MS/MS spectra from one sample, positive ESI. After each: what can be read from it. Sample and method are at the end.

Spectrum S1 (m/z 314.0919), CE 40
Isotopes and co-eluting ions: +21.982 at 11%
136.0618	999
97.0289	399	C5H5O2+
314.0883	191
219.7576	106
164.0573	62	C6H6N5O+
296.0815	62
300.9587	33
178.0728	29	C7H8N5O+
143.0166	27	C6H7O2S+
179.0365	26
Interpretation: Level 3: C11H15N5O4S | [M+H]+ | 5'-Deoxy-5'-(methylsulfinyl)adenosine or isomer | CS(=O)CC1OC(n2cnc3c(N)ncnc32)C(O)C1O. RT 3.1 min.

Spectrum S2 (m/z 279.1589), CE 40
149.0234	999	C8H5O3+
213.8300	290
213.8563	269
208.8837	177
84.9602	143
57.0707	118	C4H9+
226.8946	96
206.8887	92
262.1308	87
167.0863	78	C13H11+
248.9012	75
174.9007	74
72.9380	69
190.8722	65
95.0859	63	C7H11+
192.9115	63
236.8804	63
55.9351	63
265.9026	60
224.8990	60
251.0710	57
67.0551	56	C5H7+
Interpretation: The ion is C16H23O4+. Estimated probability 0.98. RT 3.2 min.
Possible structures for C16H22O4 [M+H]+ (probability): 26% Dibutyl phthalate, CCCCOC(=O)c1ccccc1C(=O)OCCCC | 11% Diisobutyl phthalate, CC(C)COC(=O)c1ccccc1C(=O)OCC(C)C | 9% Octyl hydrogen phthalate, CCCCCCCCOC(=O)c1ccccc1C(=O)O | 6% 2-Methyl butyl propyl phthalate, CCCOC(=O)c1ccccc1C(=O)OCC(C)CC | 48% not listed

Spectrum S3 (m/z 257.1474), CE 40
140.0682	999	C5H11NNaO2+
257.1488	112	C10H22N2NaO4+ precursor
84.9602	88
57.0707	87	C4H9+
74.0971	85	C4H12N+
200.9185	78
55.9351	63
71.0865	54	C5H11+
69.0707	50	C5H9+
203.9388	45
203.8837	44
104.1074	43	C5H14NO+
184.9115	40
130.9823	39
183.9126	36
186.9017	33
55.0549	33
216.8924	31
93.0707	28
218.9288	27
132.9595	26
Interpretation: The ion is C10H22N2NaO4+. Estimated probability 0.97. RT 3.3 min.

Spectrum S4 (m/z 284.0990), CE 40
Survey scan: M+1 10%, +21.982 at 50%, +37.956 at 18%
152.0566	999	C5H6N5O+
135.0303	41	C5H3N4O+
153.0408	34
Interpretation: C10H14N5O5+; most likely C10H13N5O5 as [M+H]+. No structure assigned. Estimated probability 1.00. RT 4.0 min.
Possible structures for C10H13N5O5 [M+H]+ (probability): 38% Guanosine, Nc1nc2c(ncn2C2OC(CO)C(O)C2O)c(=O)[nH]1 | 62% not listed

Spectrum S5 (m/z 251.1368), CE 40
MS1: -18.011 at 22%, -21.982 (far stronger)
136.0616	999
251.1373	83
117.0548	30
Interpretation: The ion is C11H20N2NaO3+. This ion alone may not settle the call. Estimated probability 0.97. RT 4.0 min.

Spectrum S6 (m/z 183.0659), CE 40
105.0338	999	C7H5O+
166.0497	283
123.0441	275	C7H7O2+
183.0652	271	C9H11O4+ precursor
95.0496	242	C6H7O+
105.9352	211
148.0392	138
150.9639	135
55.9351	124
106.9355	114
136.9725	110
69.0344	93	C4H5O+
90.9481	90
155.0706	90	C8H11O3+
168.9750	89
140.0469	87
123.9451	86
137.0593	85	C8H9O2+
165.0551	69	C9H9O3+
149.9615	63
104.9638	61
53.0393	61	C4H5+
Interpretation: The ion is C9H11O4+. Estimated probability 0.92. RT 4.0 min.

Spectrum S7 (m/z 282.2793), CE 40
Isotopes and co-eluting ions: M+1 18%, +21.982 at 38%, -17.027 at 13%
282.2789	999	C18H36NO+ precursor
69.0705	304	C5H9+
253.8802	238
83.0861	238	C6H11+
57.0706	198	C4H9+
247.2424	198	C18H31+
97.1016	184	C7H13+
265.2529	158	C18H33O+
55.0550	153	C4H7+
95.0860	146	C7H11+
197.8916	126
180.8878	119
121.1011	108	C9H13+
81.0704	103	C6H9+
71.0860	103	C5H11+
100.0758	95	C5H10NO+
135.1168	87	C10H15+
111.1169	77	C8H15+
208.8835	74
114.0913	74	C6H12NO+
109.1013	72	C8H13+
55.9351	71
Interpretation: The ion is C18H36NO+. Estimated probability 0.99. RT 4.3 min.

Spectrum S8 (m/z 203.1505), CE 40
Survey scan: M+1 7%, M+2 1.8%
203.1505	999	C8H19N4O2+ precursor
144.1019	826	C7H14NO2+
143.1179	437	C7H15N2O+
102.0553	219	C4H8NO2+
157.0762	182
186.1240	136	C8H16N3O2+
86.0969	93
130.0652	74
189.0011	67
72.0815	58	C4H10N+
84.0813	49
161.1284	42	C7H17N2O2+
73.0654	42
90.0554	36
115.0867	35	C5H11N2O+
154.0976	32
161.1072	26
158.1174	26
174.9854	24
188.9488	21
55.0549	20
84.9600	20
Interpretation: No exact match. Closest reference: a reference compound, C=CC(=O)NCCCCN=C(N)N ([M+H]+ 185.1397), shifted by +18.0106 (+H2O). Ion formula C8H19N4O2+. The scaffold is a hypothesis. RT 4.6 min.

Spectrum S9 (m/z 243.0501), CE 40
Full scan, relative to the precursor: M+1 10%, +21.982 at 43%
183.0288	999	C8H7O5+
155.0337	957	C7H7O4+
197.0445	388	C9H9O5+
111.0442	258	C6H7O2+
243.0492	220	C10H11O7+ precursor
127.0496	164
181.0494	153	C9H9O4+
179.0340	143	C9H7O4+
124.0155	137	C6H4O3+•
127.0383	125
151.0384	117	C8H7O3+
99.0443	114	C5H7O2+
184.9127	109
165.0180	75	C8H5O4+
139.0385	73	C7H7O3+
84.9598	70
225.0388	67
169.0492	63	C8H9O4+
202.9220	61
55.9350	57
123.0071	56
137.0228	46	C7H5O3+
Interpretation: The ion is C10H11O7+. Estimated probability 0.95. RT 4.7 min.

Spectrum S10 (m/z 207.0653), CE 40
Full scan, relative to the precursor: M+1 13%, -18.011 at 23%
147.0439	999	C9H7O2+
207.0652	872	C11H11O4+ precursor
119.0492	423	C8H7O+
161.0597	419	C10H9O2+
189.0548	359	C11H9O3+
175.0390	328	C10H7O3+
179.0703	175	C10H11O3+
133.0284	158	C8H5O2+
91.0546	146	C7H7+
164.0704	122
133.0648	119	C9H9O+
137.0596	98	C8H9O2+
165.0546	86	C9H9O3+
146.0597	84
103.0545	83	C8H7+
105.0702	65	C8H9+
84.9602	48
151.0753	46	C9H11O2+
146.0365	45
115.0543	42	C9H7+
189.1026	42
192.0411	37
Interpretation: The ion is C11H11O4+. Estimated probability 1.00. RT 4.7 min.

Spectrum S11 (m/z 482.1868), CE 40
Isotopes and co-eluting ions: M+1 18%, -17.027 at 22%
85.0289	999	C4H5O2+
141.0545	990	C7H9O3+
109.0287	697	C6H5O2+
145.0495	607	C6H9O4+
127.0390	350	C6H7O3+
97.0288	290	C5H5O2+
163.0603	271	C6H11O5+
216.8584	271
69.0339	196	C4H5O+
267.0850	109
81.0339	87	C5H5O+
207.0658	81	C11H11O4+
300.9742	69
61.0291	63	C2H5O2+
177.0555	48
57.0343	41	C3H5O+
91.0398	39
140.0677	39
147.0430	38
264.0115	33
Interpretation: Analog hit: Orcinol gentiobioside | Cc1cc(O)cc(OC2OC(COC3OC(CO)C(O)C(O)C3O)C(O)C(O)C2O)c1 | [M+NH4]+ | delta +15.9949 | +O. Formula C19H28O13, [M+NH4]+. Reads as an extra oxygen (hydroxylated or oxidized form). The link is tentative. RT 4.7 min.

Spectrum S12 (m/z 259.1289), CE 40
84.0449	999	C4H6NO+
74.0243	891	C2H4NO2+
259.1281	883	C11H19N2O5+ precursor
214.1635	826
130.0500	661	C5H8NO3+
130.0863	652	C6H12NO2+
245.2297	442
196.0972	252	C10H14NO3+
91.0578	222
59.0318	183
227.9378	173
75.0267	172
150.0914	169	C9H12NO+
73.0474	146
93.0371	130
70.0658	130	C4H8N+
183.9126	122
242.1025	105	C11H16NO5+
116.0710	102	C5H10NO2+
85.0290	95	C4H5O2+
113.0346	87	C4H5N2O2+
77.0423	86
Interpretation: The ion is C11H19N2O5+. Estimated probability 0.92. RT 4.7 min.

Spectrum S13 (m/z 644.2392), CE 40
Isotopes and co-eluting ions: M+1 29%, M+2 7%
85.0289	999	C4H5O2+
214.2058	521
145.0496	519	C6H9O4+
163.0602	421	C6H11O5+
127.0391	325	C6H7O3+
109.0288	304	C6H5O2+
141.0543	292	C7H9O3+
97.0287	227	C5H5O2+
325.1131	180	C12H21O10+
69.0342	154	C4H5O+
300.9745	126
267.0868	115	C13H15O6+
207.0663	104	C11H11O4+
61.0292	91	C2H5O2+
81.0340	75	C5H5O+
91.0395	65	C3H7O3+
57.0342	44	C3H5O+
73.0290	44	C3H5O2+
235.8021	40
249.0756	39
214.1839	39
289.0933	37
Interpretation: C25H42NO18+; most likely C25H38O18 as [M+NH4]+. No structure assigned. Estimated probability 0.97. RT 4.8 min.
Possible structures for C25H38O18 [M+NH4]+ (probability): 7% COc1cc(O)ccc1OC1OC(COC2OC(COC3OC(CO)C(O)C(O)C3O)C(O)C(O)C2O)C(O)C(O)C1O | 7% COc1cc(OC2OC(COC3OC(COC4OC(CO)C(O)C(O)C4O)C(O)C(O)C3O)C(O)C(O)C2O)ccc1O | 6% COc1ccc(OC2OC(COC3OC(COC4OC(CO)C(O)C(O)C4O)C(O)C(O)C3O)C(O)C(O)C2O)cc1O | 80% not listed

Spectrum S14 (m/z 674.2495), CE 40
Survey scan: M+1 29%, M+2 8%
171.0652	999	C8H11O4+
139.0390	487	C7H7O3+
85.0288	312	C4H5O2+
145.0495	173	C6H9O4+
127.0389	117	C6H7O3+
111.0444	114	C6H7O2+
163.0600	108	C6H11O5+
97.0289	94	C5H5O2+
300.9669	89	C6H5O14+
297.0982	67	C14H17O7+
69.0340	45	C4H5O+
237.0759	35
325.1127	35
333.1176	33
109.0286	30
172.0689	29
279.0866	25
93.0337	22
140.0430	21
Interpretation: The ion is C26H44NO19+. Estimated probability 1.00. RT 4.8 min.

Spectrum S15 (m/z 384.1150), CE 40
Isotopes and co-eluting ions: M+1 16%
252.0727	999
384.1169	390	C14H18N5O8+ precursor
162.0775	288
136.0620	177	C5H6N5+ protonated adenine
192.0516	137
188.0564	122
234.0619	110
206.0672	86
148.0615	53
253.0744	39
300.9805	38
120.0806	36
176.0157	34
110.0712	31
300.9400	28
252.0417	27
252.1033	27
151.0384	25
238.1802	21
Interpretation: [M+H]+ of S-N6-succinyladenosine (C14H17N5O8); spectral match. O1C(CO)C(O)C(O)C1n1cnc2c(NC(CC(=O)O)C(=O)O)ncnc21. RT 5.0 min.

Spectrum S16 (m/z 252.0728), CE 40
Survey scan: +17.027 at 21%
252.0721	999	C9H10N5O4+ precursor
162.0774	649	C7H8N5+
136.0617	351
192.0516	283	C7H6N5O2+
188.0568	153	C8H6N5O+
213.8209	143
148.0469	116
206.0660	111
148.0612	104
234.0617	86	C9H8N5O3+
147.0435	68	C7H5N3O+•
213.7947	54
90.0913	40
234.1314	33
135.0658	32
238.0155	30
160.0613	30
121.0507	27
84.9598	27
70.0658	26
104.1073	25
120.0801	21
Interpretation: The ion is C9H10N5O4+. Estimated probability 1.00. RT 5.0 min.

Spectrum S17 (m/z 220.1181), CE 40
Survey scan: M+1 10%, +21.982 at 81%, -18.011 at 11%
90.0554	999	C3H8NO2+
220.1176	890	C9H18NO5+ precursor
202.1074	449	C9H16NO4+
184.0969	282	C9H14NO3+
124.0758	198	C7H10NO+
58.0659	190
98.0241	168	C4H4NO2+
116.0344	150	C4H6NO3+
175.0869	130
72.0450	122	C3H6NO+
85.0653	99	C5H9O+
103.0757	86	C5H11O2+
142.0863	81	C7H12NO2+
158.0600	72
95.0495	64	C6H7O+
57.0707	59	C4H9+
69.0706	48	C5H9+
70.0294	44	C3H4NO+
59.0499	43	C3H7O+
67.0549	43	C5H7+
130.0652	40
73.0290	30	C3H5O2+
Interpretation: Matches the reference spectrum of pantothenic acid. Formula C9H17NO5, ion [M+H]+, structure OC(C(=O)NCCC(=O)O)C(C)(C)CO. RT 5.0 min.

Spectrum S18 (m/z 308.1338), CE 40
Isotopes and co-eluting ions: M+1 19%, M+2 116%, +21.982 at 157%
146.0811	999	C6H12NO3+
100.0760	274	C5H10NO+
128.0707	239	C6H10NO2+
163.0388	172	C9H7O3+
110.0603	145	C6H8NO+
70.0658	102	C4H8N+
85.0288	95	C4H5O2+
76.0220	73
82.0658	72	C5H8N+
179.0479	59
84.0814	59	C5H10N+
55.0550	55	C4H7+
162.0225	44
145.0284	40
84.0451	39
97.0287	35
127.0390	31
130.0867	31
177.0552	29
69.0342	27
218.8683	26
57.0344	23
Interpretation: C12H22NO8+; most likely C12H21NO8 as [M+H]+. No structure assigned. Estimated probability 0.93. RT 5.0 min.

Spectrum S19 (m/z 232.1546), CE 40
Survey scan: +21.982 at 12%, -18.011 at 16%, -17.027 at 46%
85.0289	999	C4H5O2+
232.1537	592	C11H22NO4+ precursor
173.0808	152	C8H13O4+
176.0707	125
147.0440	115
60.0814	88	C3H10N+
186.0225	80
183.9119	77
160.0782	73
84.9599	48
201.9233	46
158.9738	45
217.9890	43
86.0970	40	C5H12N+
56.9655	37
144.1018	36
86.0325	36
172.0766	35
57.0342	35
174.1270	34
72.0813	34
70.0657	33
Interpretation: acylcarnitine; CAR 4:0; C11H21NO4; [M+H]+. RT 5.0 min.

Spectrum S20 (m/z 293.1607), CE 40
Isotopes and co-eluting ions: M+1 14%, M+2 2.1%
147.0438	999	C9H7O2+
293.1605	696	C14H21N4O3+ precursor
119.0492	125	C8H7O+
275.1501	110
70.0658	70
112.0871	66
129.1135	64
148.0473	39
216.1018	35
113.0713	30
163.0390	30	C9H7O3+
130.0977	30	C5H12N3O+
276.1323	27
147.1241	24	C5H15N4O+
259.1077	22
214.9496	21
Interpretation: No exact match. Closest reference: Coumaroyl agmatine, NC(N)=NCCCCNC(=O)C=Cc1ccc(O)cc1 ([M+H]+ 277.1659), shifted by +15.9949 (+O). Ion C14H21N4O3+, neutral C14H20N4O3. Likely change: an extra oxygen (hydroxylated or oxidized form). The scaffold is a hypothesis. RT 5.1 min.

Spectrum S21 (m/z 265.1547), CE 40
177.0547	999	C10H9O3+
145.0284	515	C9H5O2+
265.1539	491	C14H21N2O3+ precursor
122.0715	273
117.0336	111	C8H5O+
205.1340	102
136.0759	86
248.1277	66	C14H18NO3+
144.0479	65
72.0815	59	C4H10N+
120.0808	59
98.9758	59
149.0599	56	C9H9O2+
176.0162	52
84.9600	52
178.0590	48
89.1078	47	C4H13N2+
121.0285	45
238.0167	43
67.0548	36
149.0322	35
95.0858	31
Interpretation: Level 3: C14H20N2O3 | [M+H]+ | Feruloylputrescine or isomer | COc1cc(C=CC(=O)NCCCCN)ccc1O. RT 5.1 min.

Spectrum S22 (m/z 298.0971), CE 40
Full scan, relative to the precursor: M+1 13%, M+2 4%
136.0615	999	C5H6N5+ protonated adenine
298.0966	98	C11H16N5O3S+ precursor
61.0113	37	C2H5S+
Interpretation: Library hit: 5'-methylthioadenosine; C11H15N5O3S; [M+H]+; CSCC1OC(n2cnc3c(N)ncnc32)C(O)C1O. RT 5.2 min.

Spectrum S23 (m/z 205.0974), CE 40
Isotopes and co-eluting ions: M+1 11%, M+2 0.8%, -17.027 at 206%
188.0704	999	C11H10NO2+
146.0598	745	C9H8NO+
118.0653	232	C8H8N+
144.0808	154	C10H10N+
159.0917	90	C10H11N2+
132.0808	80	C9H10N+
170.0601	61	C11H8NO+
58.0659	50
143.0729	36
142.0653	30	C10H8N+
205.0970	27	C11H13N2O2+ precursor
130.0654	24	C9H8N+
Interpretation: Tryptophan, C11H12N2O2, [M+H]+, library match (level 2). SMILES NC(Cc1c[nH]c2ccccc12)C(=O)O Alternative with the same formula: O=C(O)CNCc1c[nH]c2ccccc12. RT 5.2 min.

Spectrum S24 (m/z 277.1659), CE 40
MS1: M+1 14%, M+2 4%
147.0438	999	C9H7O2+ coumaroyl acylium
277.1656	690	C14H21N4O2+ precursor
114.1028	127	C5H12N3+
119.0493	88	C8H7O+
260.1392	79	C14H18N3O2+
218.1175	66	C13H16NO2+
217.1336	51	C13H17N2O+
115.0868	34	C5H11N2O+
148.0474	33
72.0814	30	C4H10N+
Interpretation: C14H20N4O2, seen as [M+H]+. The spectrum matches Coumaroyl agmatine, NC(N)=NCCCCNC(=O)C=Cc1ccc(O)cc1 (MSI level 2). Isomers are not excluded. RT 5.2 min.

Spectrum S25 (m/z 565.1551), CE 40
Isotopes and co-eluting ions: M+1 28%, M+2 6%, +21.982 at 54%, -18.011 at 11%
295.0598	999	C17H11O5+
379.0807	939
427.1023	861	C22H19O9+
511.1229	821	C26H23O11+
325.0705	810	C18H13O6+
349.0698	680
529.1331	651	C26H25O12+
307.0595	631	C18H11O5+
337.0699	616
409.0909	582
321.0754	540	C19H13O5+
391.0804	512
469.1122	505	C24H21O10+
547.1433	451
499.1227	435	C25H23O11+
121.0283	401	C7H5O2+
481.1130	368	C25H21O10+
361.0689	353
333.0749	287
397.0921	281	C21H17O8+
457.1113	275
335.0911	262	C20H15O5+
Interpretation: C26H28O14, seen as [M+H]+. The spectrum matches Isoschaftoside, C1(O)C(CO)OC(c2c(O)c(C3OCC(O)C(O)C3O)c(O)c3c(=O)cc(-c4ccc(O)cc4)oc23)C(O)C1O (MSI level 2). The spectrum does not separate it from Schaftoside (O=c1cc(-c2ccc(O)cc2)oc2c(C3OCC(O)C(O)C3O)c(O)c(C3OC(CO)C(O)C(O)C3O)c(O)c12). RT 5.3 min.

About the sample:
Organism or sample type: Triticum aestivum
MS platform: Thermo Q Exactive HF-X Orbitrap
Run details: material: grain; method: positive polarity, C18; strain: Zhengmai 7698; extract: 80% methanol; sample source: wheat grains; chromatography: Reversed phase; Thermo Hypersil GOLD C18 (100 x 2.1mm, 1.9um)
Dataset: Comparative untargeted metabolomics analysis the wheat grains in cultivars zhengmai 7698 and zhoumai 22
